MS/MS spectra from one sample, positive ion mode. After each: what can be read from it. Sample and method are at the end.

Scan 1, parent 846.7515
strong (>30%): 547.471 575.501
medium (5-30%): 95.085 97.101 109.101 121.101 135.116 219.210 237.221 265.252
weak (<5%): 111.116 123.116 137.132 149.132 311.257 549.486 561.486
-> triacylglycerol; TG 50:3; C53H96O6; [M+NH4]+. RT 1645 s.
Peak assignments: 95.085 = C7H11+; 97.101 = C7H13+; 109.101 = C8H13+; 121.101 = C9H13+; 123.116 = C9H15+; 135.116 = C10H15+; 149.132 = C11H17+; 219.210 = C16H27+; 237.221 = C16H29O+; 265.252 = C18H33O+; 547.471 = C35H63O4+; 575.501 = C37H67O4+

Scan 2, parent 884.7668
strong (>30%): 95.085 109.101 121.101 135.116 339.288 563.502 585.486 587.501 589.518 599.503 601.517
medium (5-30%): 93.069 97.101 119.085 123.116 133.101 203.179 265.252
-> [M+NH4]+ of TG 53:5, C56H98O6 (rule-based lipid annotation). RT 1648 s.
Peak assignments: 93.069 = C7H9+; 95.085 = C7H11+; 97.101 = C7H13+; 109.101 = C8H13+; 119.085 = C9H11+; 121.101 = C9H13+; 123.116 = C9H15+; 133.101 = C10H13+; 135.116 = C10H15+; 203.179 = C15H23+; 265.252 = C18H33O+; 339.288 = C21H39O3+; 563.502 = C36H67O4+; 585.486 = C38H65O4+; 587.501 = C38H67O4+; 589.518 = C38H69O4+; 599.503 = C39H67O4+; 601.517 = C39H69O4+

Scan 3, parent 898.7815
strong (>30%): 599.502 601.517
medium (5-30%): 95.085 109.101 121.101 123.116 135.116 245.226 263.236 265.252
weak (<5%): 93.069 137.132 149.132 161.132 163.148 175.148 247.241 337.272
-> [M+NH4]+ of TG 54:5, C57H100O6 (rule-based lipid annotation). RT 1651 s.
Peak assignments: 95.085 = C7H11+; 109.101 = C8H13+; 121.101 = C9H13+; 123.116 = C9H15+; 135.116 = C10H15+; 149.132 = C11H17+; 161.132 = C12H17+; 163.148 = C12H19+; 245.226 = C18H29+; 263.236 = C18H31O+; 265.252 = C18H33O+; 337.272 = C21H37O3+; 599.502 = C39H67O4+; 601.517 = C39H69O4+

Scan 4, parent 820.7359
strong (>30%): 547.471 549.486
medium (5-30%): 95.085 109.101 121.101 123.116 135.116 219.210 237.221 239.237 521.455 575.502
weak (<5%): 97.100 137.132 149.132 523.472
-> triacylglycerol; TG 48:2; C51H94O6; [M+NH4]+. RT 1651 s.
Peak assignments: 95.085 = C7H11+; 97.100 = C7H13+; 109.101 = C8H13+; 121.101 = C9H13+; 123.116 = C9H15+; 135.116 = C10H15+; 137.132 = C10H17+; 219.210 = C16H27+; 237.221 = C16H29O+; 239.237 = C16H31O+; 521.455 = C33H61O4+; 547.471 = C35H63O4+; 549.486 = C35H65O4+; 575.502 = C37H67O4+

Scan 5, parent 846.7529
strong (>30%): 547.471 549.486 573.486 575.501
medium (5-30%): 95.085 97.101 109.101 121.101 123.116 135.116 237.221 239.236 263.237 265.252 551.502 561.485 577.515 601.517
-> Level 3: TG 50:3 | C53H96O6 | [M+NH4]+. Only the total of carbons and double bonds is known. RT 1655 s.
Peak assignments: 95.085 = C7H11+; 97.101 = C7H13+; 109.101 = C8H13+; 121.101 = C9H13+; 123.116 = C9H15+; 135.116 = C10H15+; 237.221 = C16H29O+; 239.236 = C16H31O+; 263.237 = C18H31O+; 265.252 = C18H33O+; 547.471 = C35H63O4+; 549.486 = C35H65O4+; 551.502 = C35H67O4+; 561.485 = C36H65O4+; 573.486 = C37H65O4+; 575.501 = C37H67O4+; 577.515 = C37H69O4+; 601.517 = C39H69O4+

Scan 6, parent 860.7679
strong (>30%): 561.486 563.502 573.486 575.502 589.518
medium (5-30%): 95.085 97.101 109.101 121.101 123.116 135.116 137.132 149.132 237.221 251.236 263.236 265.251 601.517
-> Lipid: TG 51:3 (C54H98O6, [M+NH4]+). RT 1657 s.
Peak assignments: 95.085 = C7H11+; 97.101 = C7H13+; 109.101 = C8H13+; 121.101 = C9H13+; 123.116 = C9H15+; 135.116 = C10H15+; 137.132 = C10H17+; 149.132 = C11H17+; 237.221 = C16H29O+; 251.236 = C17H31O+; 263.236 = C18H31O+; 265.251 = C18H33O+; 561.486 = C36H65O4+; 563.502 = C36H67O4+; 573.486 = C37H65O4+; 575.502 = C37H67O4+; 589.518 = C38H69O4+; 601.517 = C39H69O4+

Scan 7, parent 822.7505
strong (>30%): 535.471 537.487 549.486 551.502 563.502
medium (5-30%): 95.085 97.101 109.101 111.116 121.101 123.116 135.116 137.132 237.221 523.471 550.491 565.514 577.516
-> Level 3: TG 48:1 | C51H96O6 | [M+NH4]+. RT 1658 s.
Peak assignments: 95.085 = C7H11+; 97.101 = C7H13+; 109.101 = C8H13+; 111.116 = C8H15+; 121.101 = C9H13+; 123.116 = C9H15+; 135.116 = C10H15+; 137.132 = C10H17+; 237.221 = C16H29O+; 523.471 = C33H63O4+; 535.471 = C34H63O4+; 537.487 = C34H65O4+; 549.486 = C35H65O4+; 551.502 = C35H67O4+; 563.502 = C36H67O4+; 577.516 = C37H69O4+

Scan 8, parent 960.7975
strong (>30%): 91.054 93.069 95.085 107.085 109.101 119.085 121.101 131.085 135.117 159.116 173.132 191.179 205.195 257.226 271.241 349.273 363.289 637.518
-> [M+NH4]+ of TG 59:9, C62H102O6 (rule-based lipid annotation). Sum composition; the individual chains are not resolved. RT 1659 s.
Peak assignments: 91.054 = C7H7+; 93.069 = C7H9+; 95.085 = C7H11+; 107.085 = C8H11+; 109.101 = C8H13+; 119.085 = C9H11+; 121.101 = C9H13+; 131.085 = C10H11+; 135.117 = C10H15+; 159.116 = C12H15+; 173.132 = C13H17+; 191.179 = C14H23+; 205.195 = C15H25+; 257.226 = C19H29+; 271.241 = C20H31+; 349.273 = C22H37O3+; 363.289 = C23H39O3+; 637.518 = C42H69O4+

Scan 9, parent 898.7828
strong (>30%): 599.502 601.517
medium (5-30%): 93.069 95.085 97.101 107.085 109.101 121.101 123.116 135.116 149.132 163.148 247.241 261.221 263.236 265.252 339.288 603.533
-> Level 3: TG 54:5 | C57H100O6 | [M+NH4]+. RT 1660 s.
Peak assignments: 93.069 = C7H9+; 95.085 = C7H11+; 97.101 = C7H13+; 107.085 = C8H11+; 109.101 = C8H13+; 121.101 = C9H13+; 123.116 = C9H15+; 135.116 = C10H15+; 149.132 = C11H17+; 163.148 = C12H19+; 247.241 = C18H31+; 261.221 = C18H29O+; 263.236 = C18H31O+; 265.252 = C18H33O+; 339.288 = C21H39O3+; 599.502 = C39H67O4+; 601.517 = C39H69O4+; 603.533 = C39H71O4+

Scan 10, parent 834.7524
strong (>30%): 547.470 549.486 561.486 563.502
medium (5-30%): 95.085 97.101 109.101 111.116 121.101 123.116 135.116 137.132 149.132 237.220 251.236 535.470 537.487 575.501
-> triacylglycerol; TG 49:2; C52H96O6; [M+NH4]+. RT 1661 s.
Peak assignments: 95.085 = C7H11+; 97.101 = C7H13+; 109.101 = C8H13+; 111.116 = C8H15+; 121.101 = C9H13+; 123.116 = C9H15+; 135.116 = C10H15+; 137.132 = C10H17+; 149.132 = C11H17+; 237.220 = C16H29O+; 251.236 = C17H31O+; 535.470 = C34H63O4+; 537.487 = C34H65O4+; 547.470 = C35H63O4+; 549.486 = C35H65O4+; 561.486 = C36H65O4+; 563.502 = C36H67O4+; 575.501 = C37H67O4+

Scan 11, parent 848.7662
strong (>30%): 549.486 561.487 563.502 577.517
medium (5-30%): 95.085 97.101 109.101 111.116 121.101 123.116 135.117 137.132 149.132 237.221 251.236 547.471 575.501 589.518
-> triacylglycerol; TG 50:2; C53H98O6; [M+NH4]+. RT 1661 s.
Peak assignments: 95.085 = C7H11+; 97.101 = C7H13+; 109.101 = C8H13+; 111.116 = C8H15+; 121.101 = C9H13+; 123.116 = C9H15+; 135.117 = C10H15+; 137.132 = C10H17+; 149.132 = C11H17+; 237.221 = C16H29O+; 251.236 = C17H31O+; 547.471 = C35H63O4+; 549.486 = C35H65O4+; 561.487 = C36H65O4+; 563.502 = C36H67O4+; 575.501 = C37H67O4+; 577.517 = C37H69O4+; 589.518 = C38H69O4+

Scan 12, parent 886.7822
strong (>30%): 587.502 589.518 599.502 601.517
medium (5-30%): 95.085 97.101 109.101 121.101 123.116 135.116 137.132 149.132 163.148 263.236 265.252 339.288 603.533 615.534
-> [M+NH4]+ of TG 53:4, C56H100O6 (rule-based lipid annotation). RT 1663 s.
Peak assignments: 95.085 = C7H11+; 97.101 = C7H13+; 109.101 = C8H13+; 121.101 = C9H13+; 123.116 = C9H15+; 135.116 = C10H15+; 137.132 = C10H17+; 149.132 = C11H17+; 163.148 = C12H19+; 263.236 = C18H31O+; 265.252 = C18H33O+; 339.288 = C21H39O3+; 587.502 = C38H67O4+; 589.518 = C38H69O4+; 599.502 = C39H67O4+; 601.517 = C39H69O4+; 603.533 = C39H71O4+; 615.534 = C40H71O4+

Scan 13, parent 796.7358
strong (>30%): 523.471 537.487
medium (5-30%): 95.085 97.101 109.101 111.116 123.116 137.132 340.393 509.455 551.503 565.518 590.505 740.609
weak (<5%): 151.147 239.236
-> [M+NH4]+ of TG 46:0, C49H94O6 (rule-based lipid annotation). Sum composition; the individual chains are not resolved. RT 1663 s.
Peak assignments: 95.085 = C7H11+; 97.101 = C7H13+; 109.101 = C8H13+; 111.116 = C8H15+; 123.116 = C9H15+; 137.132 = C10H17+; 340.393 = C23H50N+; 509.455 = C32H61O4+; 523.471 = C33H63O4+; 537.487 = C34H65O4+; 551.503 = C35H67O4+; 565.518 = C36H69O4+

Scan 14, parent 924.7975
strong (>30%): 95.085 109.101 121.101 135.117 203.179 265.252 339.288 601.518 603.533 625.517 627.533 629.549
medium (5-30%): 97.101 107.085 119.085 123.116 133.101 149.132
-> Level 3: TG 56:6 | C59H102O6 | [M+NH4]+. RT 1665 s.
Peak assignments: 95.085 = C7H11+; 97.101 = C7H13+; 107.085 = C8H11+; 109.101 = C8H13+; 119.085 = C9H11+; 121.101 = C9H13+; 123.116 = C9H15+; 133.101 = C10H13+; 135.117 = C10H15+; 149.132 = C11H17+; 203.179 = C15H23+; 265.252 = C18H33O+; 339.288 = C21H39O3+; 601.518 = C39H69O4+; 603.533 = C39H71O4+; 625.517 = C41H69O4+; 627.533 = C41H71O4+; 629.549 = C41H73O4+

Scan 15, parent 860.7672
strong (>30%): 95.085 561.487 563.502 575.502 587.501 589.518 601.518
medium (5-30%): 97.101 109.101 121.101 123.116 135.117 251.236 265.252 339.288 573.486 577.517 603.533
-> triacylglycerol; TG 51:3; C54H98O6; [M+NH4]+. RT 1667 s.
Peak assignments: 95.085 = C7H11+; 97.101 = C7H13+; 109.101 = C8H13+; 121.101 = C9H13+; 123.116 = C9H15+; 135.117 = C10H15+; 251.236 = C17H31O+; 265.252 = C18H33O+; 339.288 = C21H39O3+; 561.487 = C36H65O4+; 563.502 = C36H67O4+; 573.486 = C37H65O4+; 575.502 = C37H67O4+; 577.517 = C37H69O4+; 587.501 = C38H67O4+; 589.518 = C38H69O4+; 601.518 = C39H69O4+; 603.533 = C39H71O4+

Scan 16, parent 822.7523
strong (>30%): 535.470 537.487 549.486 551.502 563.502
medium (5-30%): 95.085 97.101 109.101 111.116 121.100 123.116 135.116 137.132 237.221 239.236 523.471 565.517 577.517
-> Lipid: TG 48:1 (C51H96O6, [M+NH4]+). RT 1668 s.
Peak assignments: 95.085 = C7H11+; 97.101 = C7H13+; 109.101 = C8H13+; 111.116 = C8H15+; 121.100 = C9H13+; 123.116 = C9H15+; 135.116 = C10H15+; 137.132 = C10H17+; 237.221 = C16H29O+; 239.236 = C16H31O+; 523.471 = C33H63O4+; 535.470 = C34H63O4+; 537.487 = C34H65O4+; 549.486 = C35H65O4+; 551.502 = C35H67O4+; 563.502 = C36H67O4+; 565.517 = C36H69O4+; 577.517 = C37H69O4+

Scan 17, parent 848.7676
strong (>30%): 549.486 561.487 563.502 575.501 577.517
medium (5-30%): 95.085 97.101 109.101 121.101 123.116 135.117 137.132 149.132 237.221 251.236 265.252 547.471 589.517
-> triacylglycerol; TG 50:2; C53H98O6; [M+NH4]+. RT 1670 s.
Peak assignments: 95.085 = C7H11+; 97.101 = C7H13+; 109.101 = C8H13+; 121.101 = C9H13+; 123.116 = C9H15+; 135.117 = C10H15+; 137.132 = C10H17+; 149.132 = C11H17+; 237.221 = C16H29O+; 251.236 = C17H31O+; 265.252 = C18H33O+; 547.471 = C35H63O4+; 549.486 = C35H65O4+; 561.487 = C36H65O4+; 563.502 = C36H67O4+; 575.501 = C37H67O4+; 577.517 = C37H69O4+; 589.517 = C38H69O4+

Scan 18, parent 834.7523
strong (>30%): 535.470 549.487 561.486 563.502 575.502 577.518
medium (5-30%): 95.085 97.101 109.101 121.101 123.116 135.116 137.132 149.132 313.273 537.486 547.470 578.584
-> The ion is C52H100NO6+. Likely class: Glycerolipids. Estimated probability 1.00. RT 1671 s.
Peak assignments: 95.085 = C7H11+; 97.101 = C7H13+; 109.101 = C8H13+; 121.101 = C9H13+; 123.116 = C9H15+; 135.116 = C10H15+; 137.132 = C10H17+; 149.132 = C11H17+; 313.273 = C19H37O3+; 535.470 = C34H63O4+; 537.486 = C34H65O4+; 547.470 = C35H63O4+; 549.487 = C35H65O4+; 561.486 = C36H65O4+; 563.502 = C36H67O4+; 575.502 = C37H67O4+; 577.518 = C37H69O4+; 578.584 = C38H76NO2+

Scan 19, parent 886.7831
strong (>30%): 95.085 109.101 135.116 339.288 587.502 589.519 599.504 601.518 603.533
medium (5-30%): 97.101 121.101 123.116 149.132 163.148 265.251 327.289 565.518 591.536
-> Level 3: TG 53:4 | C56H100O6 | [M+NH4]+. RT 1673 s.
Peak assignments: 95.085 = C7H11+; 97.101 = C7H13+; 109.101 = C8H13+; 121.101 = C9H13+; 123.116 = C9H15+; 135.116 = C10H15+; 149.132 = C11H17+; 163.148 = C12H19+; 265.251 = C18H33O+; 327.289 = C20H39O3+; 339.288 = C21H39O3+; 565.518 = C36H69O4+; 587.502 = C38H67O4+; 589.519 = C38H69O4+; 599.504 = C39H67O4+; 601.518 = C39H69O4+; 603.533 = C39H71O4+

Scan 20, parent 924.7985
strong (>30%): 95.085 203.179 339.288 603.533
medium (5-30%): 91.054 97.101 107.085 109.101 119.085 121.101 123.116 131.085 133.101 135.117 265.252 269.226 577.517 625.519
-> triacylglycerol; TG 56:6; C59H102O6; [M+NH4]+. Sum composition; the individual chains are not resolved. RT 1675 s.
Peak assignments: 91.054 = C7H7+; 95.085 = C7H11+; 97.101 = C7H13+; 107.085 = C8H11+; 109.101 = C8H13+; 119.085 = C9H11+; 121.101 = C9H13+; 123.116 = C9H15+; 131.085 = C10H11+; 133.101 = C10H13+; 135.117 = C10H15+; 203.179 = C15H23+; 265.252 = C18H33O+; 269.226 = C20H29+; 339.288 = C21H39O3+; 577.517 = C37H69O4+; 603.533 = C39H71O4+; 625.519 = C41H69O4+

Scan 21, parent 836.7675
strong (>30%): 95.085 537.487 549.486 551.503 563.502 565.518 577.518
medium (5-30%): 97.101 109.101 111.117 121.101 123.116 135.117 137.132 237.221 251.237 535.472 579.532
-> triacylglycerol; TG 49:1; C52H98O6; [M+NH4]+. RT 1677 s.
Peak assignments: 95.085 = C7H11+; 97.101 = C7H13+; 109.101 = C8H13+; 111.117 = C8H15+; 121.101 = C9H13+; 123.116 = C9H15+; 135.117 = C10H15+; 137.132 = C10H17+; 237.221 = C16H29O+; 251.237 = C17H31O+; 535.472 = C34H63O4+; 537.487 = C34H65O4+; 549.486 = C35H65O4+; 551.503 = C35H67O4+; 563.502 = C36H67O4+; 565.518 = C36H69O4+; 577.518 = C37H69O4+; 579.532 = C37H71O4+

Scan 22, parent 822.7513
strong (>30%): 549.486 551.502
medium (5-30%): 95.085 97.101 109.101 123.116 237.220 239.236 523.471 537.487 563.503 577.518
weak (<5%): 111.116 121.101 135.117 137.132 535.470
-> triacylglycerol; TG 48:1; C51H96O6; [M+NH4]+. RT 1678 s.
Peak assignments: 95.085 = C7H11+; 97.101 = C7H13+; 109.101 = C8H13+; 121.101 = C9H13+; 123.116 = C9H15+; 237.220 = C16H29O+; 239.236 = C16H31O+; 523.471 = C33H63O4+; 537.487 = C34H65O4+; 549.486 = C35H65O4+; 551.502 = C35H67O4+; 563.503 = C36H67O4+; 577.518 = C37H69O4+

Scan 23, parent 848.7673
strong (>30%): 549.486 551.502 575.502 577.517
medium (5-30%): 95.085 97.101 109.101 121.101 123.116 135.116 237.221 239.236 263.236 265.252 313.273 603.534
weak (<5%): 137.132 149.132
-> triacylglycerol; TG 50:2; C53H98O6; [M+NH4]+. RT 1679 s.
Peak assignments: 95.085 = C7H11+; 97.101 = C7H13+; 109.101 = C8H13+; 121.101 = C9H13+; 123.116 = C9H15+; 135.116 = C10H15+; 137.132 = C10H17+; 237.221 = C16H29O+; 239.236 = C16H31O+; 263.236 = C18H31O+; 265.252 = C18H33O+; 313.273 = C19H37O3+; 549.486 = C35H65O4+; 551.502 = C35H67O4+; 575.502 = C37H67O4+; 577.517 = C37H69O4+; 603.534 = C39H71O4+

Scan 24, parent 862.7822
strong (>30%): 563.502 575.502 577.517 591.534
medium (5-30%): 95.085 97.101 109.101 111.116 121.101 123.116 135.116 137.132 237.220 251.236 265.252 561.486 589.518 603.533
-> triacylglycerol; TG 51:2; C54H100O6; [M+NH4]+. RT 1681 s.
Peak assignments: 95.085 = C7H11+; 97.101 = C7H13+; 109.101 = C8H13+; 111.116 = C8H15+; 121.101 = C9H13+; 123.116 = C9H15+; 135.116 = C10H15+; 137.132 = C10H17+; 237.220 = C16H29O+; 251.236 = C17H31O+; 265.252 = C18H33O+; 561.486 = C36H65O4+; 563.502 = C36H67O4+; 575.502 = C37H67O4+; 577.517 = C37H69O4+; 589.518 = C38H69O4+; 591.534 = C38H71O4+; 603.533 = C39H71O4+

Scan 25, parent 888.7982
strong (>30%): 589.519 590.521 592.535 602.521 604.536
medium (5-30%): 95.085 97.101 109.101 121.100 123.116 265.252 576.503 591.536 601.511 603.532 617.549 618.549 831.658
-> [M+NH4]+ of TG 53:3, C56H102O6 (rule-based lipid annotation). RT 1684 s.
Peak assignments: 95.085 = C7H11+; 97.101 = C7H13+; 109.101 = C8H13+; 121.100 = C9H13+; 123.116 = C9H15+; 265.252 = C18H33O+; 589.519 = C38H69O4+; 603.532 = C39H71O4+; 617.549 = C40H73O4+

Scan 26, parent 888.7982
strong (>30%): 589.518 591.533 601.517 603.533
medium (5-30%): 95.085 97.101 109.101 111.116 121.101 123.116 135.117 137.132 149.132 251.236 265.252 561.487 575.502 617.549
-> Lipid: TG 53:3 (C56H102O6, [M+NH4]+). RT 1684 s.
Peak assignments: 95.085 = C7H11+; 97.101 = C7H13+; 109.101 = C8H13+; 111.116 = C8H15+; 121.101 = C9H13+; 123.116 = C9H15+; 135.117 = C10H15+; 137.132 = C10H17+; 149.132 = C11H17+; 251.236 = C17H31O+; 265.252 = C18H33O+; 561.487 = C36H65O4+; 575.502 = C37H67O4+; 589.518 = C38H69O4+; 591.533 = C38H71O4+; 601.517 = C39H69O4+; 603.533 = C39H71O4+; 617.549 = C40H73O4+

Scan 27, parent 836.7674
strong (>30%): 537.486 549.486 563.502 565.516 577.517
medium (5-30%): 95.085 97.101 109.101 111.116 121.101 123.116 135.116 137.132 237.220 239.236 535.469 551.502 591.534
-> Lipid: TG 49:1 (C52H98O6, [M+NH4]+). RT 1686 s.
Peak assignments: 95.085 = C7H11+; 97.101 = C7H13+; 109.101 = C8H13+; 111.116 = C8H15+; 121.101 = C9H13+; 123.116 = C9H15+; 135.116 = C10H15+; 137.132 = C10H17+; 237.220 = C16H29O+; 239.236 = C16H31O+; 535.469 = C34H63O4+; 537.486 = C34H65O4+; 549.486 = C35H65O4+; 551.502 = C35H67O4+; 563.502 = C36H67O4+; 565.516 = C36H69O4+; 577.517 = C37H69O4+; 591.534 = C38H71O4+

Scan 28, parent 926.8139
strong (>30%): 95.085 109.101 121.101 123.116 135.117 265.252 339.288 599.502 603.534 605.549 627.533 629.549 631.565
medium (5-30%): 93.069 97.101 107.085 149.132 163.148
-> Lipid: TG 56:5 (C59H104O6, [M+NH4]+). RT 1690 s.
Peak assignments: 93.069 = C7H9+; 95.085 = C7H11+; 97.101 = C7H13+; 107.085 = C8H11+; 109.101 = C8H13+; 121.101 = C9H13+; 123.116 = C9H15+; 135.117 = C10H15+; 149.132 = C11H17+; 163.148 = C12H19+; 265.252 = C18H33O+; 339.288 = C21H39O3+; 599.502 = C39H67O4+; 603.534 = C39H71O4+; 605.549 = C39H73O4+; 627.533 = C41H71O4+; 629.549 = C41H73O4+; 631.565 = C41H75O4+

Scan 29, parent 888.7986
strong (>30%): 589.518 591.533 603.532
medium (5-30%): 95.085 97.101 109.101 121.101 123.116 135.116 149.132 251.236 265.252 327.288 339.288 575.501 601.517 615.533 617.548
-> [M+NH4]+ of TG 53:3, C56H102O6 (rule-based lipid annotation). Sum composition; the individual chains are not resolved. RT 1693 s.
Peak assignments: 95.085 = C7H11+; 97.101 = C7H13+; 109.101 = C8H13+; 121.101 = C9H13+; 123.116 = C9H15+; 135.116 = C10H15+; 149.132 = C11H17+; 251.236 = C17H31O+; 265.252 = C18H33O+; 327.288 = C20H39O3+; 339.288 = C21H39O3+; 575.501 = C37H67O4+; 589.518 = C38H69O4+; 591.533 = C38H71O4+; 601.517 = C39H69O4+; 603.532 = C39H71O4+; 615.533 = C40H71O4+; 617.548 = C40H73O4+

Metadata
Source given for the study: soil microbial community
Instrument: LTQ Orbitrap Velos Pro
Study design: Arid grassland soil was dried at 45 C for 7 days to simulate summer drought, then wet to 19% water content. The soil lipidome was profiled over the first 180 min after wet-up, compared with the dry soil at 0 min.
Material: arid grassland soil
Method: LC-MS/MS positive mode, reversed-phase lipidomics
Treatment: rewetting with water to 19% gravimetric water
Time: 90 min after wet-up
Project: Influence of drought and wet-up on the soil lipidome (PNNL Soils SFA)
